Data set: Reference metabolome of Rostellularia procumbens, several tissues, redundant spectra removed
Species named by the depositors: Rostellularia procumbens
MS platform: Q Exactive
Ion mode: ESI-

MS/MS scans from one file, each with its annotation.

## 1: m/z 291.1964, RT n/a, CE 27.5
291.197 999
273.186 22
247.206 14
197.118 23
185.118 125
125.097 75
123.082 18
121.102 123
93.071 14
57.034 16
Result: Ion formula C18H27O3-; adduct and structure open. Confidence 1.00.
Assigned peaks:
  57.034 = C3H5O-
  93.071 = C7H9- (loss of C11H18O3)
  121.102 = C9H13- (loss of C9H14O3)
  123.082 = C8H11O- (loss of C10H16O2)
  125.097 = C8H13O- (loss of C10H14O2)
  185.118 = C10H17O3- (loss of C8H10)
  197.118 = C11H17O3- (loss of C7H10)
  273.186 = C18H25O2- (loss of H2O)
  291.197 = C18H27O3- (precursor)

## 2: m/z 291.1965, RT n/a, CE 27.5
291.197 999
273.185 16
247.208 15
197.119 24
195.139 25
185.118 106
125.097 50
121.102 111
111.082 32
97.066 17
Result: Ion formula C18H27O3-; adduct and structure open. Class: Fatty Acyls. Confidence 1.00.
Assigned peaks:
  97.066 = C6H9O- (loss of C12H18O2)
  111.082 = C7H11O- (loss of C11H16O2)
  121.102 = C9H13- (loss of C9H14O3)
  125.097 = C8H13O- (loss of C10H14O2)
  185.118 = C10H17O3- (loss of C8H10)
  195.139 = C12H19O2- (loss of C6H8O)
  197.119 = C11H17O3- (loss of C7H10)
  247.208 = C17H27O- (loss of CO2)
  291.197 = C18H27O3- (precursor)

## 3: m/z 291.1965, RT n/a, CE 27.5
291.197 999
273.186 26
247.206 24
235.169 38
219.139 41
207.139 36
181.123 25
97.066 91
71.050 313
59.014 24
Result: Ion formula C18H27O3-; adduct and structure open. Class: Fatty Acyls. Confidence 1.00.
Assigned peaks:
  59.014 = C2H3O2-
  71.050 = C4H7O-
  97.066 = C6H9O- (loss of C12H18O2)
  181.123 = C11H17O2- (loss of C7H10O)
  207.139 = C13H19O2- (loss of C5H8O)
  219.139 = C14H19O2- (loss of C4H8O)
  273.186 = C18H25O2- (loss of H2O)
  291.197 = C18H27O3- (precursor)

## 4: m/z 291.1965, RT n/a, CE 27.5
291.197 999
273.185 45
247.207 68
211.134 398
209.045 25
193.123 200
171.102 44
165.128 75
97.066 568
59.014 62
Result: Ion formula C18H27O3-; adduct and structure open. Confidence 0.99.
Assigned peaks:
  59.014 = C2H3O2-
  97.066 = C6H9O- (loss of C12H18O2)
  165.128 = C11H17O- (loss of C7H10O2)
  171.102 = C9H15O3- (loss of C9H12)
  193.123 = C12H17O2- (loss of C6H10O)
  211.134 = C12H19O3- (loss of C6H8)
  247.207 = C17H27O- (loss of CO2)
  291.197 = C18H27O3- (precursor)

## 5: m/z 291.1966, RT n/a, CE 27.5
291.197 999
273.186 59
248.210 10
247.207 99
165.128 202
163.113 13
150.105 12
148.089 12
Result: Ion formula C18H27O3-; adduct and structure open. Class: Fatty Acyls. Confidence 1.00.
Assigned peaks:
  163.113 = C11H15O- (loss of C7H12O2)
  165.128 = C11H17O- (loss of C7H10O2)
  247.207 = C17H27O- (loss of CO2)
  273.186 = C18H25O2- (loss of H2O)
  291.197 = C18H27O3- (precursor)

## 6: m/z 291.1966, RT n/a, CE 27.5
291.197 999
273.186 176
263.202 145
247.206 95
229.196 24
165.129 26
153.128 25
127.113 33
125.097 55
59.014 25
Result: Ion formula C18H27O3-; adduct and structure open. Confidence 1.00.
Assigned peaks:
  59.014 = C2H3O2-
  125.097 = C8H13O- (loss of C10H14O2)
  127.113 = C8H15O- (loss of C10H12O2)
  153.128 = C10H17O- (loss of C8H10O2)
  165.129 = C11H17O- (loss of C7H10O2)
  229.196 = C17H25- (loss of CH2O3)
  247.206 = C17H27O- (loss of CO2)
  263.202 = C17H27O2- (loss of CO)
  273.186 = C18H25O2- (loss of H2O)
  291.197 = C18H27O3- (precursor)

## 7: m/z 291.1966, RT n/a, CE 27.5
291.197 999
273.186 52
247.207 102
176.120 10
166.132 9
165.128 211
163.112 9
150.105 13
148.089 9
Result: Ion formula C18H27O3-; adduct and structure open. Class: Fatty Acyls. Confidence 1.00.
Assigned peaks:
  163.112 = C11H15O- (loss of C7H12O2)
  165.128 = C11H17O- (loss of C7H10O2)
  247.207 = C17H27O- (loss of CO2)
  273.186 = C18H25O2- (loss of H2O)
  291.197 = C18H27O3- (precursor)

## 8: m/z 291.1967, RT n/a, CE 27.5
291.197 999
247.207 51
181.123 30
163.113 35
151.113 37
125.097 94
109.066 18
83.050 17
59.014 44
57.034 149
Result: Ion formula C18H27O3-; adduct and structure open. Confidence 0.99.
Assigned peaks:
  57.034 = C3H5O-
  59.014 = C2H3O2-
  83.050 = C5H7O-
  109.066 = C7H9O- (loss of C11H18O2)
  125.097 = C8H13O- (loss of C10H14O2)
  151.113 = C10H15O- (loss of C8H12O2)
  163.113 = C11H15O- (loss of C7H12O2)
  181.123 = C11H17O2- (loss of C7H10O)
  247.207 = C17H27O- (loss of CO2)
  291.197 = C18H27O3- (precursor)

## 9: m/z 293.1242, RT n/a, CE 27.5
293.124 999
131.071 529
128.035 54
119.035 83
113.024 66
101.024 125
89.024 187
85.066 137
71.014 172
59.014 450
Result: Ion formula C12H21O8-; adduct and structure open. Confidence 1.00.
Assigned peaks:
  59.014 = C2H3O2-
  71.014 = C3H3O2-
  85.066 = C5H9O-
  89.024 = C3H5O3-
  101.024 = C4H5O3- (loss of C8H16O5)
  113.024 = C5H5O3- (loss of C7H16O5)
  119.035 = C4H7O4- (loss of C8H14O4)
  131.071 = C6H11O3- (loss of C6H10O5)
  293.124 = C12H21O8- (precursor)

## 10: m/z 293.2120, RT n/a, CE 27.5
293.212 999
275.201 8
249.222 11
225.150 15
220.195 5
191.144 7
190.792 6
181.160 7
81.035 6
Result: Ion formula C18H29O3-; adduct and structure open. Confidence 1.00.
Assigned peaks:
  81.035 = C5H5O-
  181.160 = C12H21O- (loss of C6H8O2)
  191.144 = C13H19O- (loss of C5H10O2)
  225.150 = C13H21O3- (loss of C5H8)
  249.222 = C17H29O- (loss of CO2)
  293.212 = C18H29O3- (precursor)

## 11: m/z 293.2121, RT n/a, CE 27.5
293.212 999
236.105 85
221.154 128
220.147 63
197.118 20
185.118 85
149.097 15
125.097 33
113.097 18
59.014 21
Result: Ion formula C18H29O3-; adduct and structure open. Class: Fatty Acyls. Confidence 1.00.
Assigned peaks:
  59.014 = C2H3O2-
  113.097 = C7H13O- (loss of C11H16O2)
  125.097 = C8H13O- (loss of C10H16O2)
  149.097 = C10H13O- (loss of C8H16O2)
  185.118 = C10H17O3- (loss of C8H12)
  197.118 = C11H17O3- (loss of C7H12)
  220.147 = C14H20O2-•
  221.154 = C14H21O2- (loss of C4H8O)
  293.212 = C18H29O3- (precursor)

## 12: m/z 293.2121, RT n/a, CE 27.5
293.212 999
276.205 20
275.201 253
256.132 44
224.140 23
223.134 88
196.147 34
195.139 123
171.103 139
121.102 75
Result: Ion formula C18H29O3-; adduct and structure open. Class: Fatty Acyls. Confidence 1.00.
Assigned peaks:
  121.102 = C9H13- (loss of C9H16O3)
  171.103 = C9H15O3- (loss of C9H14)
  195.139 = C12H19O2- (loss of C6H10O)
  223.134 = C13H19O3- (loss of C5H10)
  275.201 = C18H27O2- (loss of H2O)
  293.212 = C18H29O3- (precursor)

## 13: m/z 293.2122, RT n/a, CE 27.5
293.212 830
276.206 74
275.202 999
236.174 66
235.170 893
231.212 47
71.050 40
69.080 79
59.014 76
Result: Ion formula C18H29O3-; adduct and structure open. Class: Fatty Acyls. Confidence 1.00.
Assigned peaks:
  59.014 = C2H3O2-
  71.050 = C4H7O-
  231.212 = C17H27- (loss of CH2O3)
  235.170 = C15H23O2- (loss of C3H6O)
  275.202 = C18H27O2- (loss of H2O)
  293.212 = C18H29O3- (precursor)

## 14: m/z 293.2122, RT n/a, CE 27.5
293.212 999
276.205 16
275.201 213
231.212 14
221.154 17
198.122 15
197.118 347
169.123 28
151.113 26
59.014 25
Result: Ion formula C18H29O3-; adduct and structure open. Class: Fatty Acyls. Confidence 1.00.
Assigned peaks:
  59.014 = C2H3O2-
  151.113 = C10H15O- (loss of C8H14O2)
  169.123 = C10H17O2- (loss of C8H12O)
  197.118 = C11H17O3- (loss of C7H12)
  221.154 = C14H21O2- (loss of C4H8O)
  231.212 = C17H27- (loss of CH2O3)
  275.201 = C18H27O2- (loss of H2O)
  293.212 = C18H29O3- (precursor)

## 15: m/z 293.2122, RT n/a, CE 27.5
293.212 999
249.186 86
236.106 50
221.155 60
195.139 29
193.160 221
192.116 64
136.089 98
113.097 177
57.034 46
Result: Ion formula C18H29O3-; adduct and structure open. Confidence 1.00.
Assigned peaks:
  57.034 = C3H5O-
  113.097 = C7H13O- (loss of C11H16O2)
  136.089 = C9H12O-•
  192.116 = C12H16O2-•
  193.160 = C13H21O- (loss of C5H8O2)
  195.139 = C12H19O2- (loss of C6H10O)
  221.155 = C14H21O2- (loss of C4H8O)
  249.186 = C16H25O2- (loss of C2H4O)
  293.212 = C18H29O3- (precursor)

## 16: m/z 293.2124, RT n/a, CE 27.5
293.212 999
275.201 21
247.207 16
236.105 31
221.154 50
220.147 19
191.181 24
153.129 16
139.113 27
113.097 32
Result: Ion formula C18H29O3-; adduct and structure open. Confidence 1.00.
Assigned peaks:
  113.097 = C7H13O- (loss of C11H16O2)
  139.113 = C9H15O- (loss of C9H14O2)
  153.129 = C10H17O- (loss of C8H12O2)
  191.181 = C14H23- (loss of C4H6O3)
  220.147 = C14H20O2-•
  221.154 = C14H21O2- (loss of C4H8O)
  247.207 = C17H27O- (loss of CH2O2)
  275.201 = C18H27O2- (loss of H2O)
  293.212 = C18H29O3- (precursor)

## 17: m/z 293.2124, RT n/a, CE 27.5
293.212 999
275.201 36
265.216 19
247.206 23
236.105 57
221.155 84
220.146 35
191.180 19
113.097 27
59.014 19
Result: Ion formula C18H29O3-; adduct and structure open. Confidence 1.00.
Assigned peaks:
  59.014 = C2H3O2-
  113.097 = C7H13O- (loss of C11H16O2)
  191.180 = C14H23- (loss of C4H6O3)
  220.146 = C14H20O2-•
  221.155 = C14H21O2- (loss of C4H8O)
  275.201 = C18H27O2- (loss of H2O)
  293.212 = C18H29O3- (precursor)

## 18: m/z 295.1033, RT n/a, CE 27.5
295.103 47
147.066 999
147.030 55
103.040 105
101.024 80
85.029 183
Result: Ion formula probably C11H19O9-. Confidence 0.75.
Assigned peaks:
  85.029 = C4H5O2-
  101.024 = C4H5O3- (loss of C7H14O6)
  103.040 = C4H7O3- (loss of C7H12O6)
  147.030 = C5H7O5- (loss of C6H12O4)
  147.066 = C6H11O4- (loss of C5H8O5)
  295.103 = C11H19O9- (precursor)

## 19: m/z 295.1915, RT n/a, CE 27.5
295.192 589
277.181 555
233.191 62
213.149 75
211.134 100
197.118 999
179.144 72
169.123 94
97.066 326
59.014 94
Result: Ion formula C17H27O4-; adduct and structure open. Confidence 0.99.
Assigned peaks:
  59.014 = C2H3O2-
  97.066 = C6H9O- (loss of C11H18O3)
  169.123 = C10H17O2- (loss of C7H10O2)
  179.144 = C12H19O- (loss of C5H8O3)
  197.118 = C11H17O3- (loss of C6H10O)
  211.134 = C12H19O3- (loss of C5H8O)
  213.149 = C12H21O3- (loss of C5H6O)
  233.191 = C16H25O- (loss of CH2O3)
  277.181 = C17H25O3- (loss of H2O)
  295.192 = C17H27O4- (precursor)

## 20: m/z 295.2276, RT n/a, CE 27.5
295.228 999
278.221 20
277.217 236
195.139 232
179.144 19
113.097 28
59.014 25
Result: Ion formula C18H31O3-; adduct and structure open. Class: Fatty Acyls. Confidence 1.00.
Assigned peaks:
  59.014 = C2H3O2-
  113.097 = C7H13O- (loss of C11H18O2)
  179.144 = C12H19O- (loss of C6H12O2)
  195.139 = C12H19O2- (loss of C6H12O)
  277.217 = C18H29O2- (loss of H2O)
  295.228 = C18H31O3- (precursor)

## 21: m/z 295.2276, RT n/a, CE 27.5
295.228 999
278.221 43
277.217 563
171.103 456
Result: Ion formula C18H31O3-; adduct and structure open. Confidence 1.00.
Assigned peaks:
  171.103 = C9H15O3- (loss of C9H16)
  277.217 = C18H29O2- (loss of H2O)
  295.228 = C18H31O3- (precursor)

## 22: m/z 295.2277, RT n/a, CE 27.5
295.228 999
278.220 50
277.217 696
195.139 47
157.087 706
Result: Ion formula C18H31O3-; adduct and structure open. Class: Fatty Acyls. Confidence 1.00.
Assigned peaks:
  157.087 = C8H13O3- (loss of C10H18)
  195.139 = C12H19O2- (loss of C6H12O)
  277.217 = C18H29O2- (loss of H2O)
  295.228 = C18H31O3- (precursor)

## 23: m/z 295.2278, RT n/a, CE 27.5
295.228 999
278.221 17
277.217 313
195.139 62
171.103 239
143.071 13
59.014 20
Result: Ion formula C18H31O3-; adduct and structure open. Class: Fatty Acyls. Confidence 1.00.
Assigned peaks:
  59.014 = C2H3O2-
  143.071 = C7H11O3- (loss of C11H20)
  171.103 = C9H15O3- (loss of C9H16)
  195.139 = C12H19O2- (loss of C6H12O)
  277.217 = C18H29O2- (loss of H2O)
  295.228 = C18H31O3- (precursor)

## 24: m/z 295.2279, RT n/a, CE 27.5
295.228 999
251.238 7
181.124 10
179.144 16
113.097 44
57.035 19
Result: Ion formula C18H31O3-; adduct and structure open. Confidence 1.00.
Assigned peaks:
  57.035 = C3H5O-
  113.097 = C7H13O- (loss of C11H18O2)
  179.144 = C12H19O- (loss of C6H12O2)
  181.124 = C11H17O2- (loss of C7H14O)
  251.238 = C17H31O- (loss of CO2)
  295.228 = C18H31O3- (precursor)

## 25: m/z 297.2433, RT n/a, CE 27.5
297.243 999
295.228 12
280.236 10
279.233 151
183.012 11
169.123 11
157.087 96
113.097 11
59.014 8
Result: Ion formula C18H33O3-; adduct and structure open. Class: Fatty Acyls. Confidence 1.00.
Assigned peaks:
  59.014 = C2H3O2-
  113.097 = C7H13O- (loss of C11H20O2)
  157.087 = C8H13O3- (loss of C10H20)
  169.123 = C10H17O2- (loss of C8H16O)
  279.233 = C18H31O2- (loss of H2O)
  297.243 = C18H33O3- (precursor)

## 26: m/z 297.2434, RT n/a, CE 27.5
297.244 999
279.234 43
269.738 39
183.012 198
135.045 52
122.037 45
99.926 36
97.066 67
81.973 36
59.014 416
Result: Ion formula C18H33O3-; adduct and structure open. Confidence 0.99.
Assigned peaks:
  59.014 = C2H3O2-
  97.066 = C6H9O-
  279.234 = C18H31O2- (loss of H2O)
  297.244 = C18H33O3- (precursor)

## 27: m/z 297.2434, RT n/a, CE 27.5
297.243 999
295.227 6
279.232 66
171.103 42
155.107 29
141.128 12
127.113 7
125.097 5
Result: Ion formula C18H33O3-; adduct and structure open. Class: Fatty Acyls. Confidence 1.00.
Assigned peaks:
  125.097 = C8H13O- (loss of C10H20O2)
  127.113 = C8H15O- (loss of C10H18O2)
  141.128 = C9H17O- (loss of C9H16O2)
  155.107 = C9H15O2- (loss of C9H18O)
  171.103 = C9H15O3- (loss of C9H18)
  279.232 = C18H31O2- (loss of H2O)
  297.243 = C18H33O3- (precursor)

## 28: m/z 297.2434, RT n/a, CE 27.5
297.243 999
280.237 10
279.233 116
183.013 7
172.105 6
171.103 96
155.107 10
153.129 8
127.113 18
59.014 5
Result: Ion formula C18H33O3-; adduct and structure open. Class: Fatty Acyls. Confidence 1.00.
Assigned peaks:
  59.014 = C2H3O2-
  127.113 = C8H15O- (loss of C10H18O2)
  153.129 = C10H17O- (loss of C8H16O2)
  155.107 = C9H15O2- (loss of C9H18O)
  171.103 = C9H15O3- (loss of C9H18)
  279.233 = C18H31O2- (loss of H2O)
  297.243 = C18H33O3- (precursor)

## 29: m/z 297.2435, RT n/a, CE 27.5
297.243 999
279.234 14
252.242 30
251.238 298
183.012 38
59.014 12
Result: Ion formula C18H33O3-; adduct and structure open. Class: Fatty Acyls. Confidence 1.00.
Assigned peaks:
  59.014 = C2H3O2-
  251.238 = C17H31O- (loss of CH2O2)
  279.234 = C18H31O2- (loss of H2O)
  297.243 = C18H33O3- (precursor)

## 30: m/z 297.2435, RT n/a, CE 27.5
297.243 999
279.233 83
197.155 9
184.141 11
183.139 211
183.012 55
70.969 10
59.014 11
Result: Ion formula C18H33O3-; adduct and structure open. Class: Fatty Acyls. Confidence 1.00.
Assigned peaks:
  59.014 = C2H3O2-
  183.139 = C11H19O2- (loss of C7H14O)
  197.155 = C12H21O2- (loss of C6H12O)
  279.233 = C18H31O2- (loss of H2O)
  297.243 = C18H33O3- (precursor)

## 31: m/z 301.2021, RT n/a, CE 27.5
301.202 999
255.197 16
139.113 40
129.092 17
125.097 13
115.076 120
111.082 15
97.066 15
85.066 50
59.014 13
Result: Ion formula C16H29O5-; adduct and structure open. Confidence 0.99.
Assigned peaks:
  59.014 = C2H3O2-
  85.066 = C5H9O-
  97.066 = C6H9O-
  111.082 = C7H11O- (loss of C9H18O4)
  115.076 = C6H11O2- (loss of C10H18O3)
  125.097 = C8H13O- (loss of C8H16O4)
  129.092 = C7H13O2- (loss of C9H16O3)
  139.113 = C9H15O- (loss of C7H14O4)
  255.197 = C15H27O3- (loss of CH2O2)
  301.202 = C16H29O5- (precursor)

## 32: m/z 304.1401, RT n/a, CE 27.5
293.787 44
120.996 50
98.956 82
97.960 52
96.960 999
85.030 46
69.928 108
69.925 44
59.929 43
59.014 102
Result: No annotation.

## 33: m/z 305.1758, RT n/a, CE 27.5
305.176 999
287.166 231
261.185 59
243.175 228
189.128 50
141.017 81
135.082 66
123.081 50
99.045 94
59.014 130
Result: Ion formula C18H25O4-; adduct and structure open. Confidence 1.00.
Assigned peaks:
  59.014 = C2H3O2-
  99.045 = C5H7O2-
  123.081 = C8H11O- (loss of C10H14O3)
  135.082 = C9H11O- (loss of C9H14O3)
  189.128 = C13H17O- (loss of C5H8O3)
  243.175 = C17H23O- (loss of CH2O3)
  261.185 = C17H25O2- (loss of CO2)
  287.166 = C18H23O3- (loss of H2O)
  305.176 = C18H25O4- (precursor)

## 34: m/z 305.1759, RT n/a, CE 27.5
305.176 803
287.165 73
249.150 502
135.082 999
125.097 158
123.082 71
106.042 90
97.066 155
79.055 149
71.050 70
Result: Ion formula C18H25O4-; adduct and structure open. Confidence 1.00.
Assigned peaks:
  71.050 = C4H7O-
  79.055 = C6H7-
  97.066 = C6H9O-
  123.082 = C8H11O- (loss of C10H14O3)
  125.097 = C8H13O- (loss of C10H12O3)
  135.082 = C9H11O- (loss of C9H14O3)
  249.150 = C15H21O3- (loss of C3H4O)
  287.165 = C18H23O3- (loss of H2O)
  305.176 = C18H25O4- (precursor)

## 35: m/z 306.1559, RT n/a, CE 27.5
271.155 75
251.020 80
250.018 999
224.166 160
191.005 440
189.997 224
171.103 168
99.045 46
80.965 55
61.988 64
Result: Not annotated.

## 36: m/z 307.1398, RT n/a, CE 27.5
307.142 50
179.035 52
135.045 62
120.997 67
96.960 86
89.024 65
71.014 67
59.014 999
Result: Ion C13H23O8-, likely [M-H]- of C13H24O8; structure open. Class: Fatty Acyls. Confidence 0.98.
Assigned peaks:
  59.014 = C2H3O2-
  71.014 = C3H3O2-
  89.024 = C3H5O3-
  135.045 = C8H7O2- (loss of C5H16O6)
  307.142 = C13H23O8- (precursor)

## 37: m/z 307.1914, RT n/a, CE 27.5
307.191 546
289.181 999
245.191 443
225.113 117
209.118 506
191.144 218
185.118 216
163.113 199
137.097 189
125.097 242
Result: Ion formula C18H27O4-; adduct and structure open. Confidence 1.00.
Assigned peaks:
  125.097 = C8H13O- (loss of C10H14O3)
  137.097 = C9H13O- (loss of C9H14O3)
  163.113 = C11H15O- (loss of C7H12O3)
  185.118 = C10H17O3- (loss of C8H10O)
  191.144 = C13H19O- (loss of C5H8O3)
  209.118 = C12H17O3- (loss of C6H10O)
  225.113 = C12H17O4- (loss of C6H10)
  245.191 = C17H25O- (loss of CH2O3)
  289.181 = C18H25O3- (loss of H2O)
  307.191 = C18H27O4- (precursor)

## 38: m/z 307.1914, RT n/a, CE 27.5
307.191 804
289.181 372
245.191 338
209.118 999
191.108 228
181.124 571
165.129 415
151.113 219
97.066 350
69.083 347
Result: Ion formula C18H27O4-; adduct and structure open. Confidence 1.00.
Assigned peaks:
  97.066 = C6H9O-
  151.113 = C10H15O- (loss of C8H12O3)
  165.129 = C11H17O- (loss of C7H10O3)
  181.124 = C11H17O2- (loss of C7H10O2)
  191.108 = C12H15O2- (loss of C6H12O2)
  209.118 = C12H17O3- (loss of C6H10O)
  245.191 = C17H25O- (loss of CH2O3)
  289.181 = C18H25O3- (loss of H2O)
  307.191 = C18H27O4- (precursor)
